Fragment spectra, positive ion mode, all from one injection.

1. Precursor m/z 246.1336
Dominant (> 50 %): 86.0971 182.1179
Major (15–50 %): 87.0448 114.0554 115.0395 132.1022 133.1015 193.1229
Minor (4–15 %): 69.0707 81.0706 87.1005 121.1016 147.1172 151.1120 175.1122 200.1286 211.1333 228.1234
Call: Ion C11H20NO5+, likely [M+H]+ of C11H19NO5; structure open. Class: Carboxylic acids and derivatives. Eluted at 10.3 min.
Peaks:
- 228.1234 C11H18NO4+
- 200.1286 C10H18NO3+
- 182.1179 C10H16NO2+
- 151.1120 C10H15O+
- 133.1015 C10H13+
- 132.1022 C6H14NO2+
- 121.1016 C9H13+
- 115.0395 C5H7O3+
- 114.0554 C5H8NO2+
- 87.0448 C4H7O2+
- 86.0971 C5H12N+
- 81.0706 C6H9+
- 69.0707 C5H9+

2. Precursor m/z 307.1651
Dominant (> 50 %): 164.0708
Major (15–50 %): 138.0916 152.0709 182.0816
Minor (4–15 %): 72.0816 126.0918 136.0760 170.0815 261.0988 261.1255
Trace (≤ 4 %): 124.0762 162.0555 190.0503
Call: Composition C16H23N2O4+; not identified further. Eluted at 10.4 min.
Peaks:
- 261.1255 C14H17N2O3+
- 182.0816 C9H12NO3+
- 170.0815 C8H12NO3+
- 164.0708 C9H10NO2+
- 152.0709 C8H10NO2+
- 138.0916 C8H12NO+
- 136.0760 C8H10NO+
- 126.0918 C7H12NO+
- 72.0816 C4H10N+

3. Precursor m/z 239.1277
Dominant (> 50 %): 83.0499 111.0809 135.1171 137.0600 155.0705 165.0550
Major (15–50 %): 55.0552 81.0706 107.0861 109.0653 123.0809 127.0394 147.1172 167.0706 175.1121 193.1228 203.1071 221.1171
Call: Ion formula probably C13H19O4+. Eluted at 10.5 min.
Peaks:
- 221.1171 C13H17O3+
- 203.1071 C13H15O2+
- 193.1228 C12H17O2+
- 175.1121 C12H15O+
- 167.0706 C9H11O3+
- 165.0550 C9H9O3+
- 155.0705 C8H11O3+
- 147.1172 C11H15+
- 137.0600 C8H9O2+
- 135.1171 C10H15+
- 127.0394 C6H7O3+
- 123.0809 C8H11O+
- 111.0809 C7H11O+
- 109.0653 C7H9O+
- 107.0861 C8H11+
- 83.0499 C5H7O+
- 81.0706 C6H9+
- 55.0552 C4H7+

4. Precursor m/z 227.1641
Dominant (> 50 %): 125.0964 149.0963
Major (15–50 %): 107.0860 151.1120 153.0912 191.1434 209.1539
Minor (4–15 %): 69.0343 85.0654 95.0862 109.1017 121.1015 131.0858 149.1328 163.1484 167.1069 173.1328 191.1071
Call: Ion C13H23O3+, likely [M+H]+ of C13H22O3; structure open. Eluted at 10.4 min.
Peaks:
- 209.1539 C13H21O2+
- 191.1434 C13H19O+
- 173.1328 C13H17+
- 167.1069 C10H15O2+
- 163.1484 C12H19+
- 153.0912 C9H13O2+
- 151.1120 C10H15O+
- 149.1328 C11H17+
- 149.0963 C10H13O+
- 131.0858 C10H11+
- 125.0964 C8H13O+
- 121.1015 C9H13+
- 109.1017 C8H13+
- 107.0860 C8H11+
- 95.0862 C7H11+
- 85.0654 C5H9O+
- 69.0343 C4H5O+

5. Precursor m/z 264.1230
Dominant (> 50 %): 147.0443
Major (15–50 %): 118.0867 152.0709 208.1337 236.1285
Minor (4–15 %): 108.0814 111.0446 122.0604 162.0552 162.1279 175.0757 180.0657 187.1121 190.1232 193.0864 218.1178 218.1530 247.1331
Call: Ion C14H18NO4+, likely [M+H]+ of C14H17NO4; structure open. Eluted at 10.4 min.
Peaks:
- 236.1285 C13H18NO3+
- 218.1178 C13H16NO2+
- 208.1337 C12H18NO2+
- 193.0864 C11H13O3+
- 190.1232 C12H16NO+
- 187.1121 C13H15O+
- 180.0657 C9H10NO3+
- 175.0757 C11H11O2+
- 162.1279 C11H16N+
- 162.0552 C9H8NO2+
- 152.0709 C8H10NO2+
- 147.0443 C9H7O2+
- 122.0604 C7H8NO+
- 118.0867 C5H12NO2+
- 111.0446 C6H7O2+
- 108.0814 C7H10N+

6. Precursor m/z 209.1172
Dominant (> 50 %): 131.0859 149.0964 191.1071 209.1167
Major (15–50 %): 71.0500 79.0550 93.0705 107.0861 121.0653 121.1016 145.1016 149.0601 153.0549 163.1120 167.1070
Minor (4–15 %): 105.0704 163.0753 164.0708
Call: Composition C12H17O3+; not identified further. Eluted at 10.4 min.
Peaks:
- 209.1167 precursor
- 191.1071 C12H15O2+
- 167.1070 C10H15O2+
- 163.1120 C11H15O+
- 163.0753 C10H11O2+
- 153.0549 C8H9O3+
- 149.0964 C10H13O+
- 149.0601 C9H9O2+
- 145.1016 C11H13+
- 131.0859 C10H11+
- 121.1016 C9H13+
- 121.0653 C8H9O+
- 107.0861 C8H11+
- 105.0704 C8H9+
- 93.0705 C7H9+
- 79.0550 C6H7+
- 71.0500 C4H7O+

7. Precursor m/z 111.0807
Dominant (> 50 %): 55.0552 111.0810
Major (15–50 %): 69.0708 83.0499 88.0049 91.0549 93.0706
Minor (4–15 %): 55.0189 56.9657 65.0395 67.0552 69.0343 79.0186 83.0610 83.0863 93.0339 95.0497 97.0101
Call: Composition C7H11O+; not identified further. Possibly formed in the source. Eluted at 10.4 min.
Peaks:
- 111.0810 precursor
- 95.0497 C6H7O+
- 93.0706 C7H9+
- 83.0863 C6H11+
- 83.0499 C5H7O+
- 69.0708 C5H9+
- 69.0343 C4H5O+
- 67.0552 C5H7+
- 65.0395 C5H5+
- 55.0552 C4H7+
- 55.0189 C3H3O+

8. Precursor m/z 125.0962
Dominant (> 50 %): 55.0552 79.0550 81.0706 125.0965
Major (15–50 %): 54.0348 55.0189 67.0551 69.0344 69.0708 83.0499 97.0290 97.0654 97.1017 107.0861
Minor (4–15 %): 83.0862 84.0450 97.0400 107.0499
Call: Composition C8H13O+; not identified further. Eluted at 10.3 min.
Peaks:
- 125.0965 precursor
- 107.0861 C8H11+
- 97.1017 C7H13+
- 97.0654 C6H9O+
- 83.0862 C6H11+
- 83.0499 C5H7O+
- 81.0706 C6H9+
- 79.0550 C6H7+
- 69.0708 C5H9+
- 69.0344 C4H5O+
- 67.0551 C5H7+
- 55.0552 C4H7+
- 55.0189 C3H3O+

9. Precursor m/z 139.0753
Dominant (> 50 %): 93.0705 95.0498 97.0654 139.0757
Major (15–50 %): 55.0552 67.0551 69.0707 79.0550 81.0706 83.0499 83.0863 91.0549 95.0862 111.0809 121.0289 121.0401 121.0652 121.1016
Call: Composition C8H11O2+; not identified further. Eluted at 10.4 min.
Peaks:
- 139.0757 precursor
- 121.0652 C8H9O+
- 111.0809 C7H11O+
- 97.0654 C6H9O+
- 95.0862 C7H11+
- 95.0498 C6H7O+
- 93.0705 C7H9+
- 91.0549 C7H7+
- 83.0863 C6H11+
- 83.0499 C5H7O+
- 81.0706 C6H9+
- 79.0550 C6H7+
- 69.0707 C5H9+
- 67.0551 C5H7+
- 55.0552 C4H7+

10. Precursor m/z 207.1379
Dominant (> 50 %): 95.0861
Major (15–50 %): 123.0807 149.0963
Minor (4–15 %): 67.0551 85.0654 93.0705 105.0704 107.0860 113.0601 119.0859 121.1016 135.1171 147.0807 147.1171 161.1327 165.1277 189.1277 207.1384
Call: Composition C13H19O2+; not identified further. Eluted at 10.4 min.
Peaks:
- 207.1384 precursor
- 189.1277 C13H17O+
- 165.1277 C11H17O+
- 161.1327 C12H17+
- 149.0963 C10H13O+
- 147.1171 C11H15+
- 147.0807 C10H11O+
- 135.1171 C10H15+
- 123.0807 C8H11O+
- 121.1016 C9H13+
- 119.0859 C9H11+
- 113.0601 C6H9O2+
- 107.0860 C8H11+
- 105.0704 C8H9+
- 95.0861 C7H11+
- 93.0705 C7H9+
- 85.0654 C5H9O+
- 67.0551 C5H7+

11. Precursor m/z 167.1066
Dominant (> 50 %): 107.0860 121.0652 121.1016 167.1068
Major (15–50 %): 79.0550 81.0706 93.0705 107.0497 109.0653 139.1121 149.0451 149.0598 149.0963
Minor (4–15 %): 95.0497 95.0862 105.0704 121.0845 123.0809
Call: Composition C10H15O2+; not identified further. Eluted at 10.5 min.
Peaks:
- 167.1068 precursor
- 149.0963 C10H13O+
- 139.1121 C9H15O+
- 123.0809 C8H11O+
- 121.1016 C9H13+
- 121.0652 C8H9O+
- 109.0653 C7H9O+
- 107.0860 C8H11+
- 107.0497 C7H7O+
- 105.0704 C8H9+
- 95.0862 C7H11+
- 95.0497 C6H7O+
- 93.0705 C7H9+
- 81.0706 C6H9+
- 79.0550 C6H7+

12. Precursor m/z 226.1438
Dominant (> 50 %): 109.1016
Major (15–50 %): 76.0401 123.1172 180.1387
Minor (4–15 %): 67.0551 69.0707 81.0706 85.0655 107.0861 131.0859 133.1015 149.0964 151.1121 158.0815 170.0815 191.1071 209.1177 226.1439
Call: Composition C12H20NO3+; not identified further. Class: Carboxylic acids and derivatives. Eluted at 10.4 min.
Peaks:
- 226.1439 precursor
- 209.1177 C12H17O3+
- 191.1071 C12H15O2+
- 180.1387 C11H18NO+
- 170.0815 C8H12NO3+
- 158.0815 C7H12NO3+
- 151.1121 C10H15O+
- 149.0964 C10H13O+
- 133.1015 C10H13+
- 131.0859 C10H11+
- 123.1172 C9H15+
- 109.1016 C8H13+
- 107.0861 C8H11+
- 85.0655 C5H9O+
- 81.0706 C6H9+
- 76.0401 C2H6NO2+
- 69.0707 C5H9+
- 67.0551 C5H7+

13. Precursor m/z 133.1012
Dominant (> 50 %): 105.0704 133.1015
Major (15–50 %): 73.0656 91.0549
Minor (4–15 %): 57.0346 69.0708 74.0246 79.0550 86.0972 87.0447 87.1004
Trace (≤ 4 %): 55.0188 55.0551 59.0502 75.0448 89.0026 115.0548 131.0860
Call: Composition C10H13+; not identified further. Eluted at 10.4 min.
Peaks:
- 133.1015 precursor
- 105.0704 C8H9+
- 91.0549 C7H7+
- 79.0550 C6H7+
- 69.0708 C5H9+

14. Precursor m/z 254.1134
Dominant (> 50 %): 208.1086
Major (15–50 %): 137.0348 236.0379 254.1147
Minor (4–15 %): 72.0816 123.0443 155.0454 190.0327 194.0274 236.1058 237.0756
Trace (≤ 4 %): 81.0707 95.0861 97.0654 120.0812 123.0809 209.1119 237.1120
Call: Ion C11H16N3O4+, likely [M+H]+ of C11H15N3O4; structure open. Class: Carboxylic acids and derivatives. Eluted at 10.5 min.
Peaks:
- 254.1147 precursor
- 208.1086 C10H14N3O2+
- 155.0454 C6H7N2O3+
- 137.0348 C6H5N2O2+
- 123.0443 C7H7O2+
- 72.0816 C4H10N+

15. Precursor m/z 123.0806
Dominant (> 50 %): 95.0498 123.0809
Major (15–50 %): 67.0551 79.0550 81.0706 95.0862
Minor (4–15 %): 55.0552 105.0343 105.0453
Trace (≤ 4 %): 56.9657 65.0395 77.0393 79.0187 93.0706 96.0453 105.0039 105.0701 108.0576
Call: Composition C8H11O+; not identified further. Eluted at 10.4 min.
Peaks:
- 123.0809 precursor
- 105.0701 C8H9+
- 95.0862 C7H11+
- 95.0498 C6H7O+
- 93.0706 C7H9+
- 81.0706 C6H9+
- 79.0550 C6H7+
- 79.0187 C5H3O+
- 77.0393 C6H5+
- 67.0551 C5H7+
- 55.0552 C4H7+

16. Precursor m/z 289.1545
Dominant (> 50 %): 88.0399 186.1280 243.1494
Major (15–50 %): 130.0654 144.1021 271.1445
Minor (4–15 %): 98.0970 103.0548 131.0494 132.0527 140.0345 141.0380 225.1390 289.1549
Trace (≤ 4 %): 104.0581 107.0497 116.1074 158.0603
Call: Ion C16H21N2O3+, likely [M+H]+ of C16H20N2O3; structure open. Eluted at 10.4 min.
Candidates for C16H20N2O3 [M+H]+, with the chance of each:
- CC(C)CC(NCC(=O)c1c[nH]c2ccccc12)C(=O)O (in silico), p=17%
- something else, p=83%
Peaks:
- 289.1549 precursor
- 271.1445 C16H19N2O2+
- 243.1494 C15H19N2O+
- 225.1390 C15H17N2+
- 186.1280 C13H16N+
- 144.1021 C7H14NO2+
- 140.0345 C6H6NO3+
- 131.0494 C9H7O+
- 130.0654 C9H8N+
- 103.0548 C8H7+
- 98.0970 C6H12N+
- 88.0399 C3H6NO2+

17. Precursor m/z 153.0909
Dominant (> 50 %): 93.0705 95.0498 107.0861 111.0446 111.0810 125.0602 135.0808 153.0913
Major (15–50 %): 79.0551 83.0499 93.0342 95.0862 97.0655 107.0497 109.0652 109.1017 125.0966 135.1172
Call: Composition C9H13O2+; not identified further. Eluted at 10.4 min.
Peaks:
- 153.0913 precursor
- 135.0808 C9H11O+
- 125.0966 C8H13O+
- 125.0602 C7H9O2+
- 111.0810 C7H11O+
- 111.0446 C6H7O2+
- 109.1017 C8H13+
- 109.0652 C7H9O+
- 107.0861 C8H11+
- 107.0497 C7H7O+
- 97.0655 C6H9O+
- 95.0862 C7H11+
- 95.0498 C6H7O+
- 93.0705 C7H9+
- 93.0342 C6H5O+
- 83.0499 C5H7O+
- 79.0551 C6H7+

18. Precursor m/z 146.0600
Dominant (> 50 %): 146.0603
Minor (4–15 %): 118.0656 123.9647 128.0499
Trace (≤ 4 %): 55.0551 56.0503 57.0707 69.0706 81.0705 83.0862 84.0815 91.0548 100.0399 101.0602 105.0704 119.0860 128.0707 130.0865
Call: Composition C9H8NO+; not identified further. Eluted at 10.4 min.
Peaks:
- 146.0603 precursor
- 128.0499 C9H6N+
- 118.0656 C8H8N+
- 91.0548 C7H7+

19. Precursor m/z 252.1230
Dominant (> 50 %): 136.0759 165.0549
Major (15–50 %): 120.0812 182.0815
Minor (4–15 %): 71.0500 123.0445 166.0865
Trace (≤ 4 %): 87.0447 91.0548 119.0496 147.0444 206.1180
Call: [M+H]+, C13H17NO4, CCCC(=O)NC(Cc1ccc(O)cc1)C(=O)O, Tyr-C4:0 [level 2]. Eluted at 10.4 min.
Peaks:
- 206.1180 C12H16NO2+
- 182.0815 C9H12NO3+ from *NC(Cc1ccc(O)cc1)C(=O)O
- 166.0865 C9H12NO2+
- 165.0549 C9H9O3+ from *C(Cc1ccc(O)cc1)C(=O)O
- 147.0444 C9H7O2+
- 136.0759 C8H10NO+ tyrosine immonium
- 123.0445 C7H7O2+
- 120.0812 C8H10N+ phenylalanine immonium
- 119.0496 C8H7O+
- 91.0548 C7H7+ benzyl/tropylium
- 87.0447 C4H7O2+
- 71.0500 C4H7O+ from *C(=O)CCC

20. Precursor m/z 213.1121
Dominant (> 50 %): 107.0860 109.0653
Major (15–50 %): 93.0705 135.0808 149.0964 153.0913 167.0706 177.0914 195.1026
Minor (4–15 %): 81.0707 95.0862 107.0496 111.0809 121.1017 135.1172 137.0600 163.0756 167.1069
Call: Composition C11H17O4+; not identified further. Eluted at 10.4 min.
Peaks:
- 195.1026 C11H15O3+
- 177.0914 C11H13O2+
- 167.1069 C10H15O2+
- 167.0706 C9H11O3+
- 163.0756 C10H11O2+
- 153.0913 C9H13O2+
- 149.0964 C10H13O+
- 137.0600 C8H9O2+
- 135.1172 C10H15+
- 135.0808 C9H11O+
- 121.1017 C9H13+
- 111.0809 C7H11O+
- 109.0653 C7H9O+
- 107.0860 C8H11+
- 107.0496 C7H7O+
- 95.0862 C7H11+
- 93.0705 C7H9+
- 81.0707 C6H9+

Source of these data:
Sample origin: Mus musculus
MS platform: Q-Exactive
Study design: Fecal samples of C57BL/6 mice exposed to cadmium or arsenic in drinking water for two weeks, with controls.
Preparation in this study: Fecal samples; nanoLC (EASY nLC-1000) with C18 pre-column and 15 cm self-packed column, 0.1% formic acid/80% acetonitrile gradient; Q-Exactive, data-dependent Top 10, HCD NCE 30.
Run details: time: 2 weeks exposure; method: nanoLC Q-Exactive positive DDA; medium: drinking water; strain: C57BL/6; material: feces
Data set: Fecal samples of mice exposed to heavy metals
